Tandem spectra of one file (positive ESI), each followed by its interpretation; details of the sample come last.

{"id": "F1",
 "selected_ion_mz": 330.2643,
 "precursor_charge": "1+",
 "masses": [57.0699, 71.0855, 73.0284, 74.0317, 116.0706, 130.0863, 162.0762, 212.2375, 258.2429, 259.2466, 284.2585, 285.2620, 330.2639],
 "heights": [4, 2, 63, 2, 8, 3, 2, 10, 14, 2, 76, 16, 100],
 "ann": ["C4H9+", "", "C3H5O2+", "", "C5H10NO2+", "", "", "C14H30N+", "C15H32NO2+", "", "C17H34NO2+", "", "C18H36NO4+ precursor"]}
Interpretation: Ion formula C18H36NO4+; adduct and structure open. Class: Carboxylic acids and derivatives. Estimated probability 0.96. RT 7.9 min. Energy setting: 35.

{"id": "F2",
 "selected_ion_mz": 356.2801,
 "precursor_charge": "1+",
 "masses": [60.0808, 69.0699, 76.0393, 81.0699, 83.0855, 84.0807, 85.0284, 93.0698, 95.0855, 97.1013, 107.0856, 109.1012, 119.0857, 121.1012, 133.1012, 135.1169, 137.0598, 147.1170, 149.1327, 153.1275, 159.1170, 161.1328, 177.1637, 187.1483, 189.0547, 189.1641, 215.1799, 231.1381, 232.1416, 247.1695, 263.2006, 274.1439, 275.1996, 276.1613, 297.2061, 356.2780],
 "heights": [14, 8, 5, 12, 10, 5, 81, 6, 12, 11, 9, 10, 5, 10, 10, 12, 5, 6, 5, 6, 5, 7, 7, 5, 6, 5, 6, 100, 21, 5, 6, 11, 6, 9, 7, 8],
 "ann": ["C3H10N+", "C5H9+", "C2H6NO2+", "C6H9+", "C6H11+", "C5H10N+", "C4H5O2+", "C7H9+", "C7H11+", "C7H13+", "C8H11+", "C8H13+", "C9H11+", "C9H13+", "C10H13+", "C10H15+", "C8H9O2+", "C11H15+", "C11H17+", "C10H17O+", "C12H15+", "C12H17+", "C13H21+", "C14H19+", "", "C14H21+", "", "", "", "", "C17H27O2+", "", "", "", "C17H29O4+", "C20H38NO4+ precursor"]}
Interpretation: Level 3: CAR 13:1 | C20H37NO4 | [M+H]+. RT 7.9 min. Energy setting: 35.

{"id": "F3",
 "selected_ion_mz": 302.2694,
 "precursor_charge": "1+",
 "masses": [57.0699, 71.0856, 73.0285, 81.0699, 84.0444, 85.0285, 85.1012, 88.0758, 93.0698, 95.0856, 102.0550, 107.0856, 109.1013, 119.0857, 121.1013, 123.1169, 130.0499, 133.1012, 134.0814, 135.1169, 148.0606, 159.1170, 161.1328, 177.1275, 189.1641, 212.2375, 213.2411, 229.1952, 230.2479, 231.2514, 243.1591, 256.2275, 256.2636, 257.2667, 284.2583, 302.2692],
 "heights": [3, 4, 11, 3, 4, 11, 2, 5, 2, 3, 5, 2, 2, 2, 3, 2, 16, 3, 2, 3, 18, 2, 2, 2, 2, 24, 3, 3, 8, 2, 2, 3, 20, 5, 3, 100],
 "ann": ["C4H9+", "C5H11+", "C3H5O2+", "C6H9+", "C4H6NO+", "C4H5O2+", "C6H13+", "C4H10NO+", "C7H9+", "C7H11+", "C4H8NO2+", "C8H11+", "C8H13+", "C9H11+", "C9H13+", "C9H15+", "", "C10H13+", "C5H12NO3+", "C10H15+", "", "C12H15+", "C12H17+", "", "C14H21+", "C14H30N+", "", "", "C14H32NO+", "", "", "C15H30NO2+", "C16H34NO+", "", "C17H34NO2+", "C17H36NO3+ precursor"]}
Interpretation: C17H36NO3+; most likely C17H35NO3 as [M+H]+. No structure assigned. Estimated probability 0.91. RT 7.9 min. Energy setting: 35.

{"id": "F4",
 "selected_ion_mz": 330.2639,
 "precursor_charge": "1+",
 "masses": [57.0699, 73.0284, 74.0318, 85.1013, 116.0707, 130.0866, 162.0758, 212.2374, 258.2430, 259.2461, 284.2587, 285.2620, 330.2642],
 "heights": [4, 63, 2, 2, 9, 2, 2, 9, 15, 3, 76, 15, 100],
 "ann": ["C4H9+", "C3H5O2+", "", "", "C5H10NO2+", "", "", "C14H30N+", "C15H32NO2+", "", "C17H34NO2+", "", "C18H36NO4+ precursor"]}
Interpretation: Ion formula C18H36NO4+; adduct and structure open. Class: Carboxylic acids and derivatives. Estimated probability 0.96. RT 7.9 min. Energy setting: 35.

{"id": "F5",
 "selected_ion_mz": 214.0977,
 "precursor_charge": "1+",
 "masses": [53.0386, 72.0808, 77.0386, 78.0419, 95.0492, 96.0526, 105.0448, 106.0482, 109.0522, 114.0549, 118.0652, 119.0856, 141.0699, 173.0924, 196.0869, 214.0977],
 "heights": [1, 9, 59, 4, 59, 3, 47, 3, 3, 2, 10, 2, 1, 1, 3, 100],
 "ann": ["", "", "C6H5+", "", "C6H7O+", "", "C6H5N2+", "", "", "", "C8H8N+", "C9H11+", "", "", "C12H10N3+", "C12H12N3O+ precursor"]}
Interpretation: Ion formula C12H12N3O+; adduct and structure open. Estimated probability 1.00. RT 7.9 min. Energy setting: 35.

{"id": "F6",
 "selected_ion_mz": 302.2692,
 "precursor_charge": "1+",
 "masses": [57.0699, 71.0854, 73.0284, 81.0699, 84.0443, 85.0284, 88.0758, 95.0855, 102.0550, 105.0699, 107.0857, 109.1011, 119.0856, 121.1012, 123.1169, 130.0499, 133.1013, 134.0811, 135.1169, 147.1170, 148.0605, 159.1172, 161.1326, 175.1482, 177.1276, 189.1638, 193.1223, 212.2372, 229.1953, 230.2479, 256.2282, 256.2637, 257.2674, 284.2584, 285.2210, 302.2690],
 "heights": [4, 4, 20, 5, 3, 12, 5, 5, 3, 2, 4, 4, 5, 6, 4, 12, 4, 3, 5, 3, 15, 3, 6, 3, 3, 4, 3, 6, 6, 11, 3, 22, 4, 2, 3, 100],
 "ann": ["C4H9+", "C5H11+", "C3H5O2+", "C6H9+", "C4H6NO+", "C4H5O2+", "C4H10NO+", "C7H11+", "C4H8NO2+", "C8H9+", "C8H11+", "C8H13+", "C9H11+", "C9H13+", "C9H15+", "", "C10H13+", "C5H12NO3+", "C10H15+", "C11H15+", "", "C12H15+", "C12H17+", "", "", "C14H21+", "", "C14H30N+", "", "C14H32NO+", "C15H30NO2+", "C16H34NO+", "", "C17H34NO2+", "", "C17H36NO3+ precursor"]}
Interpretation: C17H36NO3+; most likely C17H35NO3 as [M+H]+. No structure assigned. Estimated probability 0.90. RT 7.9 min. Energy setting: 35.

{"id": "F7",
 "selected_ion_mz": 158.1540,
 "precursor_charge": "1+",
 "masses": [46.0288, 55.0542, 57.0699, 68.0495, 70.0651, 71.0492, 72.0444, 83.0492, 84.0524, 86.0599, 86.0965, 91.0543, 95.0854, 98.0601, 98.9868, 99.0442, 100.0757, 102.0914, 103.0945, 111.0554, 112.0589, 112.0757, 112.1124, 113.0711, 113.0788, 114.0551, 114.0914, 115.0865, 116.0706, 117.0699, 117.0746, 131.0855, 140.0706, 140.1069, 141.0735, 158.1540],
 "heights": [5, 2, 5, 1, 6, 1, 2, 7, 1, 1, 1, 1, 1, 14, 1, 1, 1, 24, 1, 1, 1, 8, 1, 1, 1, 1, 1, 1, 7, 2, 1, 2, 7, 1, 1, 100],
 "ann": ["CH4NO+", "C4H7+", "C4H9+", "", "C4H8N+", "", "C3H6NO+", "C5H7O+", "", "", "", "", "", "", "", "", "C5H10NO+", "C5H12NO+", "", "", "", "", "C7H14N+", "", "", "", "C6H12NO+", "", "", "", "", "", "", "", "", "C9H20NO+ precursor"]}
Interpretation: Ion formula C9H20NO+; adduct and structure open. Estimated probability 0.92. RT 7.9 min. Energy setting: 35.

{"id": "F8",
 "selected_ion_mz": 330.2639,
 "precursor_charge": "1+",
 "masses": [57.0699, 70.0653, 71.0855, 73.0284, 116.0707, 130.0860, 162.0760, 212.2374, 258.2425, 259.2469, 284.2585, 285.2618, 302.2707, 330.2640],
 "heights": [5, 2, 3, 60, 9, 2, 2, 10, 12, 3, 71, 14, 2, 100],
 "ann": ["C4H9+", "", "", "C3H5O2+", "C5H10NO2+", "", "", "C14H30N+", "C15H32NO2+", "", "C17H34NO2+", "", "", "C18H36NO4+ precursor"]}
Interpretation: Ion formula C18H36NO4+; adduct and structure open. Class: Carboxylic acids and derivatives. Estimated probability 0.96. RT 7.9 min. Energy setting: 35.

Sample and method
Instrument: Thermo Orbitrap Exploris 480
This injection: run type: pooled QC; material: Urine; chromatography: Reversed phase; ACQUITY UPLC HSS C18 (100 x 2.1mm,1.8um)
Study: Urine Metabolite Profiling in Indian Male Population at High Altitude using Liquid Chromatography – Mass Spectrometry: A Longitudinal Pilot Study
